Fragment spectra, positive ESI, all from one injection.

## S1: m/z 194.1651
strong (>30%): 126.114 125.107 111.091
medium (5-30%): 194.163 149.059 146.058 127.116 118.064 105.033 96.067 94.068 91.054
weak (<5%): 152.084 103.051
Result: Ion formula C11H20N3+; adduct and structure open. Elutes at 86 s.
Fragment ions: 91.054 C7H7+; 111.091 C6H11N2+ (C5H9N lost); 125.107 C7H13N2+ (C4H7N lost); 194.163 C11H20N3+ precursor

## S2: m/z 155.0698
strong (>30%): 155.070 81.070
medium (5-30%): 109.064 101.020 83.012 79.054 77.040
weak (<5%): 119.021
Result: Likely formula C8H10O3 ([M+H]+, ion C8H11O3+). Likely class: Pyrans. Elutes at 158 s.
Chance of each structure for C8H10O3 [M+H]+: 0.30 4-hydroxy-3,5,6-trimethyl-2H-pyran-2-one, Cc1oc(=O)c(C)c(O)c1C; 0.06 3-hydroxy-2,5,6-trimethylpyran-4-one, Cc1oc(C)c(O)c(=O)c1C; 0.04 Marilactone, CCc1cc(O)c(C)c(=O)o1; 0.60 something else
Fragment ions: 79.054 C6H7+ (C2H4O3 lost); 81.070 C6H9+ (C2H2O3 lost); 83.012 C4H3O2+ (C4H8O lost); 109.064 C7H9O+ (CH2O2 lost); 155.070 C8H11O3+ precursor

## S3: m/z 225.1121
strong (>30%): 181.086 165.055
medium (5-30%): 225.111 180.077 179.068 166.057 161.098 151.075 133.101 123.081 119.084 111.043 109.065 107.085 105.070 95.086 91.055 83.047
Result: Likely formula C12H16O4 ([M+H]+, ion C12H17O4+). Elutes at 182 s.
Fragment ions: 91.055 C7H7+; 95.086 C7H11+; 105.070 C8H9+; 107.085 C8H11+; 109.065 C7H9O+; 133.101 C10H13+ (C2H4O4 lost); 151.075 C9H11O2+ (C3H6O2 lost); 165.055 C9H9O3+ (C3H8O lost); 180.077 C10H12O3+•; 181.086 C10H13O3+ (C2H4O lost); 225.111 C12H17O4+ precursor

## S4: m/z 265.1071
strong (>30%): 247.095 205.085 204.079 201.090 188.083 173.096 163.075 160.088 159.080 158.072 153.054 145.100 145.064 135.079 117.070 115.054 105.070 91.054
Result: Likely formula C14H16O5 ([M+H]+, ion C14H17O5+). Elutes at 184 s.
Chance of each structure for C14H16O5 [M+H]+: 0.07 epoxysorbicillinol, CC=CC=CC(=O)C12OC1C(C)(O)C(=O)C(C)=C2O; 0.04 Infectopyrone, COc1cc(C(C)=CC(C)=CC(=O)O)oc(=O)c1C; 0.89 something else
Fragment ions: 91.054 C7H7+; 105.070 C8H9+; 115.054 C9H7+; 117.070 C9H9+; 135.079 C9H11O+; 145.064 C10H9O+; 145.100 C11H13+; 153.054 C8H9O3+; 158.072 C11H10O+•; 159.080 C11H11O+; 160.088 C11H12O+•; 163.075 C10H11O2+; 173.096 C12H13O+ (C2H4O4 lost); 188.083 C12H12O2+•; 201.090 C13H13O2+ (CH2O2 + H2O lost); 204.079 C12H12O3+•; 205.085 C12H13O3+ (C2H4O2 lost); 247.095 C14H15O4+ (H2O lost)

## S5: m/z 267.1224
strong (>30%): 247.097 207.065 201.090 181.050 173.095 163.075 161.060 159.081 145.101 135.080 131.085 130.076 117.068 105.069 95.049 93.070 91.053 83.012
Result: Likely formula C14H18O5 ([M+H]+, ion C14H19O5+). Elutes at 189 s.
Fragment ions: 83.012 C4H3O2+; 91.053 C7H7+; 93.070 C7H9+; 95.049 C6H7O+; 105.069 C8H9+; 131.085 C10H11+; 135.080 C9H11O+; 145.101 C11H13+; 159.081 C11H11O+; 161.060 C10H9O2+; 163.075 C10H11O2+; 173.095 C12H13O+ (C2H6O4 lost); 181.050 C9H9O4+ (C5H10O lost); 201.090 C13H13O2+ (CH6O3 lost); 207.065 C11H11O4+ (C3H8O lost)

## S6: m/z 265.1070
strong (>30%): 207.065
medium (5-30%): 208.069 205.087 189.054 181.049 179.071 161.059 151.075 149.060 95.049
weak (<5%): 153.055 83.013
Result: Ion formula C14H17O5+; adduct and structure open. Elutes at 193 s.
Fragment ions: 83.013 C4H3O2+; 95.049 C6H7O+; 149.060 C9H9O2+; 151.075 C9H11O2+; 153.055 C8H9O3+; 161.059 C10H9O2+; 181.049 C9H9O4+ (C5H8O lost); 189.054 C11H9O3+ (C3H8O2 lost); 207.065 C11H11O4+ (C3H6O lost)

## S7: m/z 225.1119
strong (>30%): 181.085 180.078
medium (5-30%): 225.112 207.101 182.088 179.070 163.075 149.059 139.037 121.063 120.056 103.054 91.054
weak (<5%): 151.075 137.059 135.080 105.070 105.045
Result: Ion formula C12H17O4+; adduct and structure open. Elutes at 194 s.
Fragment ions: 91.054 C7H7+; 103.054 C8H7+; 105.070 C8H9+; 135.080 C9H11O+ (C3H6O3 lost); 149.059 C9H9O2+ (C3H8O2 lost); 151.075 C9H11O2+ (C3H6O2 lost); 163.075 C10H11O2+ (C2H6O2 lost); 179.070 C10H11O3+ (C2H6O lost); 180.078 C10H12O3+•; 181.085 C10H13O3+ (C2H4O lost); 207.101 C12H15O3+ (H2O lost); 225.112 C12H17O4+ precursor

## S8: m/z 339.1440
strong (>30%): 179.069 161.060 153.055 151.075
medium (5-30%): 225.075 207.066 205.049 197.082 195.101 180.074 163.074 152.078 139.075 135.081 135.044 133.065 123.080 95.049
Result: Likely formula C17H22O7 ([M+H]+, ion C17H23O7+). Elutes at 198 s.
Fragment ions: 95.049 C6H7O+; 133.065 C9H9O+; 135.044 C8H7O2+; 135.081 C9H11O+; 139.075 C8H11O2+; 151.075 C9H11O2+; 153.055 C8H9O3+; 161.060 C10H9O2+; 163.074 C10H11O2+; 179.069 C10H11O3+; 195.101 C11H15O3+; 205.049 C11H9O4+; 207.066 C11H11O4+; 225.075 C11H13O5+

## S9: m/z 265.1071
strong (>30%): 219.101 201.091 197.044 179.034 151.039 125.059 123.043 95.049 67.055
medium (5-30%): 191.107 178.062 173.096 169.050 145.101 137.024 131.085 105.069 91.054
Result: Ion formula C14H17O5+; adduct and structure open. Elutes at 201 s.
Fragment ions: 67.055 C5H7+; 91.054 C7H7+; 95.049 C6H7O+; 105.069 C8H9+; 125.059 C7H9O2+; 131.085 C10H11+; 137.024 C7H5O3+; 145.101 C11H13+; 151.039 C8H7O3+; 169.050 C8H9O4+ (C6H8O lost); 173.096 C12H13O+ (C2H4O4 lost); 178.062 C10H10O3+•; 179.034 C9H7O4+ (C5H10O lost); 191.107 C12H15O2+ (C2H2O3 lost); 197.044 C9H9O5+ (C5H8 lost); 201.091 C13H13O2+ (CH2O2 + H2O lost); 219.101 C13H15O3+ (CH2O2 lost)

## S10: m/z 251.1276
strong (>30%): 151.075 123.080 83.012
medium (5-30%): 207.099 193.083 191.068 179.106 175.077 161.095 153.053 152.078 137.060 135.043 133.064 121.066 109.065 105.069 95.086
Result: Ion formula C14H19O4+; adduct and structure open. Elutes at 204 s.
Fragment ions: 83.012 C4H3O2+; 95.086 C7H11+; 105.069 C8H9+; 109.065 C7H9O+; 133.064 C9H9O+; 135.043 C8H7O2+; 151.075 C9H11O2+; 161.095 C11H13O+ (C3H6O3 lost); 179.106 C11H15O2+ (C3H4O2 lost)

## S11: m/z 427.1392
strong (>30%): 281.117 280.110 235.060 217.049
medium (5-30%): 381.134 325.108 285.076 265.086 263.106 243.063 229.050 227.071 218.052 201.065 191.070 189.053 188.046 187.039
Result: Ion formula C23H23O8+; adduct and structure open. Elutes at 206 s.
Fragment ions: 187.039 C11H7O3+; 188.046 C11H8O3+•; 191.070 C11H11O3+; 217.049 C12H9O4+; 227.071 C14H11O3+; 229.050 C13H9O4+; 235.060 C12H11O5+; 243.063 C14H11O4+; 263.106 C18H15O2+; 265.086 C17H13O3+; 280.110 C18H16O3+•; 281.117 C18H17O3+; 285.076 C16H13O5+; 325.108 C19H17O5+; 381.134 C22H21O6+ (CH2O2 lost)

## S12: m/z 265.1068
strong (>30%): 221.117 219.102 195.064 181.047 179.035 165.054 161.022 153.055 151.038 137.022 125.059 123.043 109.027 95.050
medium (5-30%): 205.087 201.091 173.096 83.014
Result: Ion formula C14H17O5+; adduct and structure open. Elutes at 209 s.
Fragment ions: 95.050 C6H7O+; 125.059 C7H9O2+; 151.038 C8H7O3+; 161.022 C9H5O3+; 165.054 C9H9O3+; 173.096 C12H13O+ (C2H4O4 lost); 195.064 C10H11O4+ (C4H6O lost); 201.091 C13H13O2+ (CH2O2 + H2O lost); 219.102 C13H15O3+ (CH2O2 lost); 221.117 C13H17O3+ (CO2 lost)

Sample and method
Listed for the study as a whole: Acremonium antarcticum, Acremonium blochii, Acremonium furcatum, Acremonium persicinum
Mass spectrometer: impact HD
Preparation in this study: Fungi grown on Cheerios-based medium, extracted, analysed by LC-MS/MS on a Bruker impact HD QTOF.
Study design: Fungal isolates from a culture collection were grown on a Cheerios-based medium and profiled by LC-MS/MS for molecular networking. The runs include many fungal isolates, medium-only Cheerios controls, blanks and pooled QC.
Medium: Cheerios-based medium
Method: LC-MS/MS, Bruker impact HD
Study: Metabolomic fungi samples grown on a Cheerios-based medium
Tags: Metabolomic, fungi, Microbes, Cheerios
